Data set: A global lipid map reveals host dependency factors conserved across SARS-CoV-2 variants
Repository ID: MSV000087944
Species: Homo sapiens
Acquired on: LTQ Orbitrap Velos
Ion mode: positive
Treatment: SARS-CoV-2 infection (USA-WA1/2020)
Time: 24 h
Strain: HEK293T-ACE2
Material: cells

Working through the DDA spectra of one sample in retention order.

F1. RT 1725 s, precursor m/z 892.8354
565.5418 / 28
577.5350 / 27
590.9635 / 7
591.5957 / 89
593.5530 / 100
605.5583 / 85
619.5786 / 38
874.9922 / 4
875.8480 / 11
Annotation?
Composition C56H110NO6+; not identified further. Likely class: Glycerolipids.

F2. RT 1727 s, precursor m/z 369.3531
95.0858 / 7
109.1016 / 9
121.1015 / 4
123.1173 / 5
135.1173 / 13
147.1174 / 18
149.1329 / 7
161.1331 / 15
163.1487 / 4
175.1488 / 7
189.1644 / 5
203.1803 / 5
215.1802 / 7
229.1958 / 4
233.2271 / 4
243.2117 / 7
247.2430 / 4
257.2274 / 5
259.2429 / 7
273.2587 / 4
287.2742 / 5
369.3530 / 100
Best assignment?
Assigned ions: 161.1331 C12H17+, 147.1174 C11H15+. Composition C27H45+; not identified further. Likely class: Steroids and steroid derivatives.

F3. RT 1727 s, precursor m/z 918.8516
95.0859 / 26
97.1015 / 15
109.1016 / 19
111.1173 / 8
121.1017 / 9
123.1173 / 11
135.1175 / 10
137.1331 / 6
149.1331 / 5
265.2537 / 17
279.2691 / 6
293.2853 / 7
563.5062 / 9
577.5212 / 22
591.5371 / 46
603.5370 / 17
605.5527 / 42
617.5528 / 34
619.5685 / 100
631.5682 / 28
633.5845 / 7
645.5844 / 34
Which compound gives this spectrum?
Fragment formulas: 645.5844 C42H77O4+, 631.5682 C41H75O4+, 619.5685 C40H75O4+, 617.5528 C40H73O4+, 605.5527 C39H73O4+, 591.5371 C38H71O4+. triacylglycerol; TG 55:2; C58H108O6; [M+NH4]+. Only the total of carbons and double bonds is known.

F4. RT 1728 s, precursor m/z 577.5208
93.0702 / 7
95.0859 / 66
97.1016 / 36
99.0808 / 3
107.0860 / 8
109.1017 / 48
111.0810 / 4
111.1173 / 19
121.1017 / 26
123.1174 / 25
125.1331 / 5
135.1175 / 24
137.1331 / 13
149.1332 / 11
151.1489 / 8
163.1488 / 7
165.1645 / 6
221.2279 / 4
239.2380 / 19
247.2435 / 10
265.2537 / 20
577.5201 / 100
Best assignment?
Fragments: 109.1017 C8H13+, 95.0859 C7H11+. Composition C37H69O4+; not identified further. Likely class: Glycerolipids.

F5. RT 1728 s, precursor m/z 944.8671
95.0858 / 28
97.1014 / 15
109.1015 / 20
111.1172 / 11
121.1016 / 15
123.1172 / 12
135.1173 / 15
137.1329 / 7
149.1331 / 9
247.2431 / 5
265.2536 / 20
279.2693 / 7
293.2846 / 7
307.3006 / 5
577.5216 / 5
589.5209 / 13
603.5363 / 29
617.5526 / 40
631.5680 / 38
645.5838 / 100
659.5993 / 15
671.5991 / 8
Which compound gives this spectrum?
Assigned ions: 645.5838 C42H77O4+, 631.5680 C41H75O4+, 617.5526 C40H73O4+. triacylglycerol; TG 57:3; C60H110O6; [M+NH4]+.

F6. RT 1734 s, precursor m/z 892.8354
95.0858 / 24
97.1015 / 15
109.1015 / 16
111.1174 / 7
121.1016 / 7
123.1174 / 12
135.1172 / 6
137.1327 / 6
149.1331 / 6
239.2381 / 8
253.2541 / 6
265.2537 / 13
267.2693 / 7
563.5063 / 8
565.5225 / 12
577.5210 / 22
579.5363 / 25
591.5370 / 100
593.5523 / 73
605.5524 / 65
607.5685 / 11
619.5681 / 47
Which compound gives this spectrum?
Peaks explained: 593.5523 C38H73O4+, 591.5370 C38H71O4+. triacylglycerol; TG 53:1; C56H106O6; [M+NH4]+. Sum composition; the individual chains are not resolved.

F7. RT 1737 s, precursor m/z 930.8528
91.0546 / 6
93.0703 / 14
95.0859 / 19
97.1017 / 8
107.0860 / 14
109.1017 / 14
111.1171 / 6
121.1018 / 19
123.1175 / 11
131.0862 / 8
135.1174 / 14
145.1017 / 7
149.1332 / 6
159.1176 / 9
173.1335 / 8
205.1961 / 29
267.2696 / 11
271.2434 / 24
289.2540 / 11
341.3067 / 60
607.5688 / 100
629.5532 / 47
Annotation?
Peaks explained: 629.5532 C41H73O4+, 607.5688 C39H75O4+, 341.3067 C21H41O3+, 271.2434 C20H31+, 205.1961 C15H25+, 95.0859 C7H11+. Level 3: TG 56:3 | C59H108O6 | [M+NH4]+. Only the total of carbons and double bonds is known.

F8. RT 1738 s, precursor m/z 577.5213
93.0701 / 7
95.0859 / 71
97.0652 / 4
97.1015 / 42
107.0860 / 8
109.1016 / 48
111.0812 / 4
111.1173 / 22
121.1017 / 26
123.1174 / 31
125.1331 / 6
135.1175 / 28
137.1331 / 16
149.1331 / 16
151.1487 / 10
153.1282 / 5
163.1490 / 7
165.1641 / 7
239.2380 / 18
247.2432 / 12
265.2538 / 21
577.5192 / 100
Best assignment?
Assigned ions: 109.1016 C8H13+, 97.1015 C7H13+, 95.0859 C7H11+. Composition C37H69O4+; not identified further. Likely class: Glycerolipids.

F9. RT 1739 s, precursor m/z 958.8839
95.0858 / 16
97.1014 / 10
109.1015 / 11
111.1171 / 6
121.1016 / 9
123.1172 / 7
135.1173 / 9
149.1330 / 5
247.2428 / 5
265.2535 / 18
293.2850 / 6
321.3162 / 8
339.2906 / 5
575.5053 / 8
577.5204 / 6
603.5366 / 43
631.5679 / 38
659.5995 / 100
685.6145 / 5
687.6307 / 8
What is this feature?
Peaks explained: 659.5995 C43H79O4+, 631.5679 C41H75O4+, 603.5366 C39H71O4+. Lipid: TG 58:3 (C61H112O6, [M+NH4]+). Sum composition; the individual chains are not resolved.

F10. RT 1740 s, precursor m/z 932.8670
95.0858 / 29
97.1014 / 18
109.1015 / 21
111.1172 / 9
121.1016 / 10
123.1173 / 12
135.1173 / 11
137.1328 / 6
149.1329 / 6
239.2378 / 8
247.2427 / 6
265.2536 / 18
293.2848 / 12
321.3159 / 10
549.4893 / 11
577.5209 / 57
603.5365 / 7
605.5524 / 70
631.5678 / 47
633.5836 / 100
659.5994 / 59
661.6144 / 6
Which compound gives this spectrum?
Fragment formulas: 633.5836 C41H77O4+, 605.5524 C39H73O4+. Level 3: TG 56:2 | C59H110O6 | [M+NH4]+. Sum composition; the individual chains are not resolved.

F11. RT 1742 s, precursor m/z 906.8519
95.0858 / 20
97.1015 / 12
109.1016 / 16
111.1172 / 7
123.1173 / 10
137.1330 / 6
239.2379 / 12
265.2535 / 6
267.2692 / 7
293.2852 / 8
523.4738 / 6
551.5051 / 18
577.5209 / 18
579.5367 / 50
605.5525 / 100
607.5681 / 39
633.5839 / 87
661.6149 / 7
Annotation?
Peaks explained: 633.5839 C41H77O4+, 607.5681 C39H75O4+, 605.5525 C39H73O4+, 579.5367 C37H71O4+, 577.5209 C37H69O4+, 95.0858 C7H11+. Level 3: TG 54:1 | C57H108O6 | [M+NH4]+.

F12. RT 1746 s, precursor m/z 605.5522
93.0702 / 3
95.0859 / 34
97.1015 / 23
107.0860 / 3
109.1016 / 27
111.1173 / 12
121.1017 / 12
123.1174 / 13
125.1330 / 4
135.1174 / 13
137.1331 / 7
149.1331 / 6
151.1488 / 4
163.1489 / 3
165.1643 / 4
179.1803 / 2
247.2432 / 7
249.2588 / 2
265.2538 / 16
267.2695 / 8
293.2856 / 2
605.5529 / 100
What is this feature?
Main product ions: 109.1016 C8H13+, 97.1015 C7H13+, 95.0859 C7H11+. Composition C39H73O4+; not identified further.
